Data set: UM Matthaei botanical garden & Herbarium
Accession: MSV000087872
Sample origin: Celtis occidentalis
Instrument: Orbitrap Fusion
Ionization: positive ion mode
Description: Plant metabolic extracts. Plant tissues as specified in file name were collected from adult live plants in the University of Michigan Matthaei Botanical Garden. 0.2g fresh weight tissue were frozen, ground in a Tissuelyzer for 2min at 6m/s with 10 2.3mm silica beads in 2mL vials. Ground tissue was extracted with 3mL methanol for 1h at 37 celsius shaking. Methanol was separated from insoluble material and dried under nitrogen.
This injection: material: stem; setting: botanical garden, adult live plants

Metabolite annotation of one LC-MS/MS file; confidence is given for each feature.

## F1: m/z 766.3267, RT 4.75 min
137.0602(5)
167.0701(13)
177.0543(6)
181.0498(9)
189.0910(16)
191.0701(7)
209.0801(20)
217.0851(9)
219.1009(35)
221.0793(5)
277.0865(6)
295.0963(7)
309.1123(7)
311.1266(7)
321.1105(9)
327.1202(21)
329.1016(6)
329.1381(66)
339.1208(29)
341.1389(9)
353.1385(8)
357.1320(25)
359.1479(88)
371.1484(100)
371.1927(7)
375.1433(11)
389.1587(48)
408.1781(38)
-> Ion C37H52NO16+, likely [M+NH4]+ of C37H48O16; structure open.
Peak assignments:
137.0602 C8H9O2+
167.0701 C9H11O3+
177.0543 C10H9O3+
181.0498 C9H9O4+
189.0910 C12H13O2+
191.0701 C11H11O3+
209.0801 C11H13O4+
217.0851 C13H13O3+
219.1009 C13H15O3+
277.0865 C18H13O3+
295.0963 C18H15O4+
309.1123 C19H17O4+
311.1266 C19H19O4+
329.1016 C18H17O6+
329.1381 C19H21O5+
341.1389 C20H21O5+
353.1385 C21H21O5+
357.1320 C20H21O6+
359.1479 C20H23O6+
371.1484 C21H23O6+
371.1927 C15H31O10+
375.1433 C20H23O7+
389.1587 C21H25O7+
408.1781 C21H28O8+•

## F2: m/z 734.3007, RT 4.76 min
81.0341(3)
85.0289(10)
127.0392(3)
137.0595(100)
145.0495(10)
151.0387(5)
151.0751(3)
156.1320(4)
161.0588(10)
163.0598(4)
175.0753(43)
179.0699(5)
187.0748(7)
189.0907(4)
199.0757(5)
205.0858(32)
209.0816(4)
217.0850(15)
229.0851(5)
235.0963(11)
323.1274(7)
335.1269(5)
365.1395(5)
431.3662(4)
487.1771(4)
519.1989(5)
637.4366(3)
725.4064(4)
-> Ion C36H48NO15+, likely [M+NH4]+ of C36H44O15; structure open.
Peak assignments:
85.0289 C4H5O2+
137.0595 C8H9O2+
145.0495 C6H9O4+
151.0387 C8H7O3+
163.0598 C6H11O5+
175.0753 C11H11O2+
179.0699 C10H11O3+
187.0748 C12H11O2+
199.0757 C13H11O2+
205.0858 C12H13O3+
217.0850 C13H13O3+
229.0851 C14H13O3+
235.0963 C13H15O4+
323.1274 C20H19O4+
335.1269 C21H19O4+
365.1395 C22H21O5+

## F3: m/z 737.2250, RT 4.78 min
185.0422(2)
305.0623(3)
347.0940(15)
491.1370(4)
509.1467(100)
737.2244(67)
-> Ion C32H42NaO18+, likely [M+Na]+ of C32H42O18; structure open.
Peak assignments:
347.0940 C12H20NaO10+
509.1467 C18H30NaO15+
737.2244 precursor

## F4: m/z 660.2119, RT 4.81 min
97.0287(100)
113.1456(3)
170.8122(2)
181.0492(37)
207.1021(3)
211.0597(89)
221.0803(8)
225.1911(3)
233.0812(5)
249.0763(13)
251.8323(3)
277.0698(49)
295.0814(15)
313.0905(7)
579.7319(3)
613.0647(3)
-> Ion C28H38NO17+, likely [M+NH4]+ of C28H34O17; structure open. Class: Tannins.
Peak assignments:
97.0287 C5H5O2+
181.0492 C9H9O4+
211.0597 C10H11O5+
221.0803 C12H13O4+
233.0812 C13H13O4+
249.0763 C13H13O5+
277.0698 C14H13O6+
295.0814 C14H15O7+
313.0905 C14H17O8+
Ranked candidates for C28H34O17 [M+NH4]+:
COc1cc(C(=O)O)ccc1OC1OC(CO)C(O)C(O)C1OC1OCC(O)(COC(=O)c2cc(OC)c(O)c(OC)c2)C1O, p=0.48
something else, p=0.52

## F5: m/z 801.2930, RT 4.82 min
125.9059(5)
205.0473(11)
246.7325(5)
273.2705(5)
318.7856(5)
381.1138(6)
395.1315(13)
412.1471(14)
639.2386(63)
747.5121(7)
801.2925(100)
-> Ion C38H50NaO17+, likely [M+Na]+ of C38H50O17; structure open. Class: 2-arylbenzofuran flavonoids.
Peak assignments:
205.0473 C9H10NaO4+
381.1138 C25H17O4+
395.1315 C17H24NaO9+
412.1471 C30H20O2+•
639.2386 C32H40NaO12+ (loss of C6H10O5)
801.2925 precursor
Ranked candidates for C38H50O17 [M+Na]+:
COc1cc(C2Oc3c(OC)cc(CCCO)cc3C2CO)cc(OC)c1OC(CO)C(O)c1cc(OC)c(OC2OC(CO)C(O)C(O)C2O)c(OC)c1 (in silico), p=0.14
something else, p=0.86

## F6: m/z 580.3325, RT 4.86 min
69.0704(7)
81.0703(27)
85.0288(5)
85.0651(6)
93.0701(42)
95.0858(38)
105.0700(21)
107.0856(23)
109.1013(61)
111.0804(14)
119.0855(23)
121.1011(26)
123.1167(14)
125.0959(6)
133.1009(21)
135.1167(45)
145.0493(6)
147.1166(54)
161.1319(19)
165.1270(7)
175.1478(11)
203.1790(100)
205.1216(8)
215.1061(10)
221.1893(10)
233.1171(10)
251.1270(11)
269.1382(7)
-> Ion C27H50NO12+, likely [M+NH4]+ of C27H46O12; structure open. Class: Prenol lipids.
Peak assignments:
69.0704 C5H9+
81.0703 C6H9+
85.0288 C4H5O2+
85.0651 C5H9O+
93.0701 C7H9+
95.0858 C7H11+
105.0700 C8H9+
107.0856 C8H11+
109.1013 C8H13+
111.0804 C7H11O+
119.0855 C9H11+
121.1011 C9H13+
123.1167 C9H15+
125.0959 C8H13O+
133.1009 C10H13+
135.1167 C10H15+
145.0493 C6H9O4+
147.1166 C11H15+
161.1319 C12H17+
165.1270 C11H17O+
175.1478 C13H19+
203.1790 C15H23+
205.1216 C13H17O2+
215.1061 C14H15O2+
221.1893 C15H25O+
233.1171 C14H17O3+
251.1270 C14H19O4+
269.1382 C14H21O5+

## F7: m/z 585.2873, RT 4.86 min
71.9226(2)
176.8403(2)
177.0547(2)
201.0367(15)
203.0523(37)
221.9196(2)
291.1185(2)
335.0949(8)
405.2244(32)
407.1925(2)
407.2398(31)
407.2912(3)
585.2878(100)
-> Ion C27H46NaO12+, likely [M+Na]+ of C27H46O12; structure open. Class: Prenol lipids.
Peak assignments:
177.0547 C10H9O3+
201.0367 C6H10NaO6+
203.0523 C6H12NaO6+
291.1185 C23H15+
335.0949 C11H20NaO10+
405.2244 C21H34NaO6+ (loss of C6H12O6)
407.1925 C18H31O10+ (loss of C9H15NaO2)
407.2398 C21H36NaO6+ (loss of C6H10O6)
585.2878 precursor

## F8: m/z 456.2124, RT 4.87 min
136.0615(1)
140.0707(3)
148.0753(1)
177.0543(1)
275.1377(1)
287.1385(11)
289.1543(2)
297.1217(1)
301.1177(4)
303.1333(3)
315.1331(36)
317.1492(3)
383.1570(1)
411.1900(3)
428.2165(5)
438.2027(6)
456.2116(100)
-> Ion C24H30N3O6+, likely [M+H]+ of C24H29N3O6; structure open. Class: Tetrapyrroles and derivatives.
Peak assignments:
140.0707 C7H10NO2+
287.1385 C16H19N2O3+ (loss of C8H11NO3)
289.1543 C16H21N2O3+ (loss of C8H9NO3)
301.1177 C16H17N2O4+ (loss of C8H13NO2)
303.1333 C16H19N2O4+ (loss of C8H11NO2)
315.1331 C17H19N2O4+ (loss of C7H11NO2)
317.1492 C17H21N2O4+ (loss of C7H9NO2)
411.1900 C23H27N2O5+ (loss of CH3NO)
428.2165 C23H30N3O5+ (loss of CO)
438.2027 C24H28N3O5+ (loss of H2O)
456.2116 precursor
